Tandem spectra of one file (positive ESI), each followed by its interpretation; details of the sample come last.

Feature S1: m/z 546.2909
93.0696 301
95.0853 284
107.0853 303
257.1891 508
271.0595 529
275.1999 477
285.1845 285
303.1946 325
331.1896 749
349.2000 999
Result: Ion formula C26H44NO11+; adduct and structure open. CE 27.5.
Assigned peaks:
  349.2000 = C20H29O5+
  303.1946 = C19H27O3+
  285.1845 = C19H25O2+
  275.1999 = C18H27O2+
  271.0595 = C15H11O5+
  257.1891 = C18H25O+
  107.0853 = C8H11+
  95.0853 = C7H11+
  93.0696 = C7H9+

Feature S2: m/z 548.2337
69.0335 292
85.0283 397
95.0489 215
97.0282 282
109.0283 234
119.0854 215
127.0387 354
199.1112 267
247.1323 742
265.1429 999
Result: Ion formula C24H38NO13+; adduct and structure open. CE 27.5.
Assigned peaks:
  265.1429 = C15H21O4+
  247.1323 = C15H19O3+
  199.1112 = C14H15O+
  127.0387 = C6H7O3+
  119.0854 = C9H11+
  109.0283 = C6H5O2+
  97.0282 = C5H5O2+
  95.0489 = C6H7O+
  85.0283 = C4H5O2+
  69.0335 = C4H5O+

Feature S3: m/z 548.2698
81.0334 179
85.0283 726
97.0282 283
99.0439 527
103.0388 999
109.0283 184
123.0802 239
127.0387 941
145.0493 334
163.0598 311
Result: Ion C25H42NO12+, likely [M+NH4]+ of C25H38O12; structure open. CE 27.5.
Candidates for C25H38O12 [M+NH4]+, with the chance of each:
  CC1=CC(=O)CC(C)(C)C1(O)C=CC(C)OC1OC(COC(=O)CC(C)(O)CC(=O)O)C(O)C(O)C1O 0.13
  none of these 0.87
Assigned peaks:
  163.0598 = C6H11O5+
  145.0493 = C6H9O4+
  127.0387 = C6H7O3+
  123.0802 = C8H11O+
  109.0283 = C6H5O2+
  103.0388 = C4H7O3+
  99.0439 = C5H7O2+
  97.0282 = C5H5O2+
  85.0283 = C4H5O2+
  81.0334 = C5H5O+

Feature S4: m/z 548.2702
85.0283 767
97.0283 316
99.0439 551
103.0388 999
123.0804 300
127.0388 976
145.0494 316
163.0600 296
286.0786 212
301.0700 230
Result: Ion C25H42NO12+, likely [M+NH4]+ of C25H38O12; structure open. CE 27.5.
Candidates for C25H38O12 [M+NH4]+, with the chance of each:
  CC1=CC(=O)CC(C)(C)C1(O)C=CC(C)OC1OC(COC(=O)CC(C)(O)CC(=O)O)C(O)C(O)C1O 0.13
  none of these 0.87
Assigned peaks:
  301.0700 = C16H13O6+
  163.0600 = C6H11O5+
  145.0494 = C6H9O4+
  127.0388 = C6H7O3+
  123.0804 = C8H11O+
  103.0388 = C4H7O3+
  99.0439 = C5H7O2+
  97.0283 = C5H5O2+
  85.0283 = C4H5O2+

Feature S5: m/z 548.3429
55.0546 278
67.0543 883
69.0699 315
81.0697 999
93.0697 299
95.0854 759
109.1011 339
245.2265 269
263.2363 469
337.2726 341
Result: Ion C27H50NO10+, likely [M+NH4]+ of C27H46O10; structure open. CE 27.5.
Candidates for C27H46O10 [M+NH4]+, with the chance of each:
  CCCCCC=CCC=CCCCCCCCC(=O)OCC(O)COC1OC(C(=O)O)C(O)C(O)C1O 0.20
  none of these 0.80
Assigned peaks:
  337.2726 = C21H37O3+
  263.2363 = C18H31O+
  245.2265 = C18H29+
  109.1011 = C8H13+
  95.0854 = C7H11+
  93.0697 = C7H9+
  81.0697 = C6H9+
  69.0699 = C5H9+
  67.0543 = C5H7+
  55.0546 = C4H7+

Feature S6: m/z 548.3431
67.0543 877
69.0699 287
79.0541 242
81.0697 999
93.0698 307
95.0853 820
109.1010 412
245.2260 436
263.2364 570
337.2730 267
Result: Ion C27H50NO10+, likely [M+NH4]+ of C27H46O10; structure open. CE 27.5.
Candidates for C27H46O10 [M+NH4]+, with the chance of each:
  CCCCCC=CCC=CCCCCCCCC(=O)OCC(O)COC1OC(C(=O)O)C(O)C(O)C1O 0.20
  none of these 0.80
Assigned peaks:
  337.2730 = C21H37O3+
  263.2364 = C18H31O+
  245.2260 = C18H29+
  109.1010 = C8H13+
  95.0853 = C7H11+
  93.0698 = C7H9+
  81.0697 = C6H9+
  79.0541 = C6H7+
  69.0699 = C5H9+
  67.0543 = C5H7+

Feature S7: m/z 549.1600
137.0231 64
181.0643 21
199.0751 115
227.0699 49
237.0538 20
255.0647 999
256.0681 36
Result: Ion formula C26H29O13+; adduct and structure open. CE 27.5.
Assigned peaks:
  255.0647 = C15H11O4+
  227.0699 = C14H11O3+
  199.0751 = C13H11O2+
  137.0231 = C7H5O3+

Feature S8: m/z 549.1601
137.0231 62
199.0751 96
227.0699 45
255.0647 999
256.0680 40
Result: Ion formula C26H29O13+; adduct and structure open. CE 27.5.
Assigned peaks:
  255.0647 = C15H11O4+
  227.0699 = C14H11O3+
  199.0751 = C13H11O2+
  137.0231 = C7H5O3+

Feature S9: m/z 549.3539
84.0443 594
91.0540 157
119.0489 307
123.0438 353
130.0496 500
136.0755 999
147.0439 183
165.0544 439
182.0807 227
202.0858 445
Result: Ion C30H49N2O7+, likely [M+H]+ of C30H48N2O7; structure open. Likely class: Carboxylic acids and derivatives. CE 27.5.
Candidates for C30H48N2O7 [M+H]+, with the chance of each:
  CCCCCCCCCCCCCCCC(=O)NC(CCC(=O)NC(Cc1ccc(O)cc1)C(=O)O)C(=O)O (in silico) 0.21
  none of these 0.79
Assigned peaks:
  202.0858 = C12H12NO2+
  182.0807 = C9H12NO3+
  165.0544 = C9H9O3+
  147.0439 = C9H7O2+
  136.0755 = C8H10NO+
  130.0496 = C5H8NO3+
  123.0438 = C7H7O2+
  119.0489 = C8H7O+
  91.0540 = C7H7+
  84.0443 = C4H6NO+

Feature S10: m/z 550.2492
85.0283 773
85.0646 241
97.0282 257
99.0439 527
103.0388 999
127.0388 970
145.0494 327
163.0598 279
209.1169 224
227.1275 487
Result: Ion C24H40NO13+, likely [M+NH4]+ of C24H36O13; structure open. CE 27.5.
Assigned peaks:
  227.1275 = C12H19O4+
  209.1169 = C12H17O3+
  163.0598 = C6H11O5+
  145.0494 = C6H9O4+
  127.0388 = C6H7O3+
  103.0388 = C4H7O3+
  99.0439 = C5H7O2+
  97.0282 = C5H5O2+
  85.0646 = C5H9O+
  85.0283 = C4H5O2+

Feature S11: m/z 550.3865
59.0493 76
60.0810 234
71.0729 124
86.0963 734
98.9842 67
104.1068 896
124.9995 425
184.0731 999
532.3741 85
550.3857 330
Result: lysophosphatidylcholine; LPC 20:1; C28H56NO7P; [M+H]+. CE 27.5.
Assigned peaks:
  550.3857 = C28H57NO7P+ (precursor)
  532.3741 = C28H55NO6P+ loss of H2O
  184.0731 = C5H15NO4P+
  124.9995 = C2H6O4P+
  104.1068 = C5H14NO+
  98.9842 = H4O4P+
  86.0963 = C5H12N+
  60.0810 = C3H10N+
  59.0493 = C3H7O+

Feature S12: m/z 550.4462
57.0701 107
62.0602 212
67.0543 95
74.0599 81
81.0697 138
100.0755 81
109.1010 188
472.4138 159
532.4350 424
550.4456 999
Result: Ion formula C33H60NO5+; adduct and structure open. CE 27.5.
Assigned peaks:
  550.4456 = C33H60NO5+ (precursor)
  532.4350 = C33H58NO4+ loss of H2O
  472.4138 = C31H54NO2+ loss of C2H6O3
  109.1010 = C8H13+
  100.0755 = C5H10NO+
  81.0697 = C6H9+
  74.0599 = C3H8NO+
  67.0543 = C5H7+
  62.0602 = C2H8NO+
  57.0701 = C4H9+

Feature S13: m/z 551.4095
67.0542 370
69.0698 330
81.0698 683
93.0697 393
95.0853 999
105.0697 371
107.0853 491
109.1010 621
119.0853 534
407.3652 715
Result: Precursor ion composition C36H55O4+; no structure assigned. CE 27.5.
Assigned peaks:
  407.3652 = C30H47+
  119.0853 = C9H11+
  109.1010 = C8H13+
  107.0853 = C8H11+
  105.0697 = C8H9+
  95.0853 = C7H11+
  93.0697 = C7H9+
  81.0698 = C6H9+
  69.0698 = C5H9+
  67.0542 = C5H7+

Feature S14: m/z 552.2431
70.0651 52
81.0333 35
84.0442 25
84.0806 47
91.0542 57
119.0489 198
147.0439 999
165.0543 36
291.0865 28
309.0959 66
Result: Ion C27H38NO11+, likely [M+NH4]+ of C27H34O11; structure open. CE 27.5.
Candidates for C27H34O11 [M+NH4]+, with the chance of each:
  O=C(O)CC1CCC(=O)C1CC=CCCOC1OC(COC(=O)C=Cc2ccc(O)cc2)C(O)C(O)C1O (in silico) 0.15
  none of these 0.85
Assigned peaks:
  309.0959 = C15H17O7+
  147.0439 = C9H7O2+
  119.0489 = C8H7O+
  91.0542 = C7H7+

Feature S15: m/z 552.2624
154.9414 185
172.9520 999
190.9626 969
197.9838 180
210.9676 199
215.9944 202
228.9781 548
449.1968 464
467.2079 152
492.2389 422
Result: Unassigned. CE 27.5.

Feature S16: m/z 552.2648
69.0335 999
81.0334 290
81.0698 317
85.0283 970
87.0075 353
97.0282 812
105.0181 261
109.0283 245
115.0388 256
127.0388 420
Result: Ion C24H42NO13+, likely [M+NH4]+ of C24H38O13; structure open. CE 27.5.
Assigned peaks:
  127.0388 = C6H7O3+
  115.0388 = C5H7O3+
  109.0283 = C6H5O2+
  105.0181 = C3H5O4+
  97.0282 = C5H5O2+
  87.0075 = C3H3O3+
  85.0283 = C4H5O2+
  81.0698 = C6H9+
  81.0334 = C5H5O+
  69.0335 = C4H5O+

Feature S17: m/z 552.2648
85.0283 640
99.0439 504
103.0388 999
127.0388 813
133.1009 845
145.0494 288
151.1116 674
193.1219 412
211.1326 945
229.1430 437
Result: Ion C24H42NO13+, likely [M+NH4]+ of C24H38O13; structure open. CE 27.5.
Assigned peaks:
  229.1430 = C12H21O4+
  211.1326 = C12H19O3+
  193.1219 = C12H17O2+
  151.1116 = C10H15O+
  145.0494 = C6H9O4+
  133.1009 = C10H13+
  127.0388 = C6H7O3+
  103.0388 = C4H7O3+
  99.0439 = C5H7O2+
  85.0283 = C4H5O2+

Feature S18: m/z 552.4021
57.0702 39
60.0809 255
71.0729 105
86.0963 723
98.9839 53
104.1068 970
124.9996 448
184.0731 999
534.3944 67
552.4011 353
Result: Fragments are those of a lysophosphatidylcholine. Mass fits LPC 20:0, C28H58NO7P, as [M+H]+. CE 27.5.
Assigned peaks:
  552.4011 = C28H59NO7P+ (precursor)
  184.0731 = C5H15NO4P+
  124.9996 = C2H6O4P+
  104.1068 = C5H14NO+
  98.9839 = H4O4P+
  86.0963 = C5H12N+
  60.0809 = C3H10N+

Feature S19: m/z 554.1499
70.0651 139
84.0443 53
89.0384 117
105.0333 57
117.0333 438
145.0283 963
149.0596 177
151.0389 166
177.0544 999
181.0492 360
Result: Ion formula probably C24H28NO14+. CE 27.5.
Assigned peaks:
  181.0492 = C9H9O4+
  177.0544 = C10H9O3+
  151.0389 = C8H7O3+
  149.0596 = C9H9O2+
  145.0283 = C9H5O2+
  117.0333 = C8H5O+
  105.0333 = C7H5O+
  89.0384 = C7H5+

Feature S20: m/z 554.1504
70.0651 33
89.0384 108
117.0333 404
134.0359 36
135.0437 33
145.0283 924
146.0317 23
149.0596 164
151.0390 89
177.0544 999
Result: Ion formula probably C24H28NO14+. CE 27.5.
Assigned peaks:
  177.0544 = C10H9O3+
  151.0390 = C8H7O3+
  149.0596 = C9H9O2+
  145.0283 = C9H5O2+
  117.0333 = C8H5O+
  89.0384 = C7H5+

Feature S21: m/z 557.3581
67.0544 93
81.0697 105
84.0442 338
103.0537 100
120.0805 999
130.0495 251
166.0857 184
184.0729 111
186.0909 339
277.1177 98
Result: Ion formula C32H49N2O6+; adduct and structure open. CE 27.5.
Assigned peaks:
  277.1177 = C14H17N2O4+
  186.0909 = C12H12NO+
  184.0729 = C9H12O4+•
  166.0857 = C9H12NO2+
  130.0495 = C5H8NO3+
  120.0805 = C8H10N+
  103.0537 = C8H7+
  84.0442 = C4H6NO+
  81.0697 = C6H9+
  67.0544 = C5H7+

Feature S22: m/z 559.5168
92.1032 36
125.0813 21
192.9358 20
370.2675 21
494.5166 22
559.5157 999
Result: No confident match or formula. CE 27.5.

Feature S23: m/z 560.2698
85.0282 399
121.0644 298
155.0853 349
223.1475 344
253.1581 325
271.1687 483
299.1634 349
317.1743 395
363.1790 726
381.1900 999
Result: Ion formula C26H42NO12+; adduct and structure open. CE 27.5.
Assigned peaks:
  381.1900 = C20H29O7+
  363.1790 = C20H27O6+
  317.1743 = C19H25O4+
  299.1634 = C19H23O3+
  271.1687 = C18H23O2+
  253.1581 = C18H21O+
  223.1475 = C17H19+
  155.0853 = C12H11+
  121.0644 = C8H9O+
  85.0282 = C4H5O2+

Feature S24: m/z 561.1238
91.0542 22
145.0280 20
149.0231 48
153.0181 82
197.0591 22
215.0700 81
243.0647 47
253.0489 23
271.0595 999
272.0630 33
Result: Ion formula C26H25O14+; adduct and structure open. CE 27.5.
Assigned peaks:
  271.0595 = C15H11O5+
  243.0647 = C14H11O4+
  215.0700 = C13H11O3+
  153.0181 = C7H5O4+
  149.0231 = C8H5O3+

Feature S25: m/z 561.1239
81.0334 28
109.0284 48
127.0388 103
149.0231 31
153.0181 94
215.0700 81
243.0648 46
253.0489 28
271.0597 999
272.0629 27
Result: Ion formula C26H25O14+; adduct and structure open. CE 27.5.
Assigned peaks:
  271.0597 = C15H11O5+
  243.0648 = C14H11O4+
  215.0700 = C13H11O3+
  153.0181 = C7H5O4+
  127.0388 = C6H7O3+
  109.0284 = C6H5O2+

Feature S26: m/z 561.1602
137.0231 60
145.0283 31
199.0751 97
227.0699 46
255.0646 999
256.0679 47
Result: Ion formula probably C27H29O13+. CE 27.5.
Assigned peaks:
  255.0646 = C15H11O4+
  227.0699 = C14H11O3+
  199.0751 = C13H11O2+
  137.0231 = C7H5O3+

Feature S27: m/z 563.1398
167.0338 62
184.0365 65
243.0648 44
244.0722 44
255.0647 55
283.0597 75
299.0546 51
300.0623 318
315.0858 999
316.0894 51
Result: Ion C26H27O14+, likely [M+H]+ of C26H26O14; structure open. CE 27.5.
Assigned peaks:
  315.0858 = C17H15O6+
  300.0623 = C16H12O6+•
  299.0546 = C16H11O6+
  283.0597 = C16H11O5+
  255.0647 = C15H11O4+
  243.0648 = C14H11O4+
  167.0338 = C8H7O4+

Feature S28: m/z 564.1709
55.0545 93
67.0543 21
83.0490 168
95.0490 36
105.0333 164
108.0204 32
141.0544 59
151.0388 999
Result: Ion formula C26H30NO13+; adduct and structure open. CE 27.5.
Assigned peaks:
  151.0388 = C8H7O3+
  141.0544 = C7H9O3+
  105.0333 = C7H5O+
  83.0490 = C5H7O+
  55.0545 = C4H7+

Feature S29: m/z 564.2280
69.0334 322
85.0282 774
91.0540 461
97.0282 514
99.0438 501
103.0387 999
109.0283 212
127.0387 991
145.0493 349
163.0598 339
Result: Ion C24H38NO14+, likely [M+NH4]+ of C24H34O14; structure open. CE 27.5.
Assigned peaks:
  163.0598 = C6H11O5+
  145.0493 = C6H9O4+
  127.0387 = C6H7O3+
  109.0283 = C6H5O2+
  103.0387 = C4H7O3+
  99.0438 = C5H7O2+
  97.0282 = C5H5O2+
  91.0540 = C7H7+
  85.0282 = C4H5O2+
  69.0334 = C4H5O+

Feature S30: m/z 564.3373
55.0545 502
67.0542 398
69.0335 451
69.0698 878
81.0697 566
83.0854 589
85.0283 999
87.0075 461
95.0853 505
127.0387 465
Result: Ion C27H50NO11+, likely [M+NH4]+ of C27H46O11; structure open. CE 27.5.
Assigned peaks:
  127.0387 = C6H7O3+
  95.0853 = C7H11+
  87.0075 = C3H3O3+
  85.0283 = C4H5O2+
  83.0854 = C6H11+
  81.0697 = C6H9+
  69.0698 = C5H9+
  69.0335 = C4H5O+
  67.0542 = C5H7+
  55.0545 = C4H7+

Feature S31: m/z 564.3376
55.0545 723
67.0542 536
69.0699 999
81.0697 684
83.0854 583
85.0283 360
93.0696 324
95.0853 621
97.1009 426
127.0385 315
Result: Ion C27H50NO11+, likely [M+NH4]+ of C27H46O11; structure open. Likely class: Fatty Acyls. CE 27.5.
Assigned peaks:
  127.0385 = C6H7O3+
  97.1009 = C7H13+
  95.0853 = C7H11+
  93.0696 = C7H9+
  85.0283 = C4H5O2+
  83.0854 = C6H11+
  81.0697 = C6H9+
  69.0699 = C5H9+
  67.0542 = C5H7+
  55.0545 = C4H7+

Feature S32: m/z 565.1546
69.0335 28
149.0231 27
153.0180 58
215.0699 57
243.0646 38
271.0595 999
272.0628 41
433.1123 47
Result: Ion C26H29O14+, likely [M+H]+ of C26H28O14; structure open. CE 27.5.
Assigned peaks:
  433.1123 = C21H21O10+
  271.0595 = C15H11O5+
  215.0699 = C13H11O3+
  153.0180 = C7H5O4+

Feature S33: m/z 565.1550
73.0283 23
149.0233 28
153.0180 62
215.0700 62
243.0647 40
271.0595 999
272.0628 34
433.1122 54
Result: Ion C26H29O14+, likely [M+H]+ of C26H28O14; structure open. CE 27.5.
Assigned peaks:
  433.1122 = C21H21O10+
  271.0595 = C15H11O5+
  243.0647 = C14H11O4+
  215.0700 = C13H11O3+
  153.0180 = C7H5O4+

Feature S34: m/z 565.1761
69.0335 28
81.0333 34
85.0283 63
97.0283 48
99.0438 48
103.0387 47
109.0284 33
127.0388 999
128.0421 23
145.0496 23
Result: Ion formula C23H33O16+; adduct and structure open. CE 27.5.
Assigned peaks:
  127.0388 = C6H7O3+
  103.0387 = C4H7O3+
  99.0438 = C5H7O2+
  97.0283 = C5H5O2+
  85.0283 = C4H5O2+

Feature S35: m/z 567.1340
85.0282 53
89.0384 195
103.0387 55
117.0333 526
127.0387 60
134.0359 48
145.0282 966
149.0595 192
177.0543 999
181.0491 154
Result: Ion formula probably C25H27O15+. CE 27.5.
Candidates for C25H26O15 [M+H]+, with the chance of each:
  COc1cc(C=CC(=O)OC(C(=O)O)C(O)C(O)C(OC(=O)c2cc(OC)c(O)c(OC)c2)C(=O)O)ccc1O (in silico) 0.13
  none of these 0.87
Assigned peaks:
  181.0491 = C9H9O4+
  177.0543 = C10H9O3+
  149.0595 = C9H9O2+
  145.0282 = C9H5O2+
  127.0387 = C6H7O3+
  117.0333 = C8H5O+
  103.0387 = C4H7O3+
  89.0384 = C7H5+
  85.0282 = C4H5O2+

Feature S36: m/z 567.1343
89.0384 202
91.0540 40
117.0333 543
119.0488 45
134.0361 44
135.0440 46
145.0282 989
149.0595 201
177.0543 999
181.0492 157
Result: Ion formula probably C25H27O15+. CE 27.5.
Candidates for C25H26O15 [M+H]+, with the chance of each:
  COc1cc(C=CC(=O)OC(C(=O)O)C(O)C(O)C(OC(=O)c2cc(OC)c(O)c(OC)c2)C(=O)O)ccc1O (in silico) 0.13
  none of these 0.87
Assigned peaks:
  181.0492 = C9H9O4+
  177.0543 = C10H9O3+
  149.0595 = C9H9O2+
  145.0282 = C9H5O2+
  135.0440 = C8H7O2+
  119.0488 = C8H7O+
  117.0333 = C8H5O+
  91.0540 = C7H7+
  89.0384 = C7H5+

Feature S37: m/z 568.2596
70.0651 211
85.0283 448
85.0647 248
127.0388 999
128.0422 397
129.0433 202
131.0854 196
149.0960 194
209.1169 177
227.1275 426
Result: Ion formula C24H42NO14+; adduct and structure open. CE 27.5.
Assigned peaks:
  227.1275 = C12H19O4+
  209.1169 = C12H17O3+
  149.0960 = C10H13O+
  131.0854 = C10H11+
  127.0388 = C6H7O3+
  85.0647 = C5H9O+
  85.0283 = C4H5O2+

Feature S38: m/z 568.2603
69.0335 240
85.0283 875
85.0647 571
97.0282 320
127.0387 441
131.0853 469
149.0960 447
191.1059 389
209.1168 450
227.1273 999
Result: Ion formula C24H42NO14+; adduct and structure open. CE 27.5.
Assigned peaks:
  227.1273 = C12H19O4+
  209.1168 = C12H17O3+
  191.1059 = C12H15O2+
  149.0960 = C10H13O+
  131.0853 = C10H11+
  127.0387 = C6H7O3+
  97.0282 = C5H5O2+
  85.0647 = C5H9O+
  85.0283 = C4H5O2+
  69.0335 = C4H5O+

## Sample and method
Species named by the depositors: Glycine max
Mass spectrometer: Q Exactive
Dataset: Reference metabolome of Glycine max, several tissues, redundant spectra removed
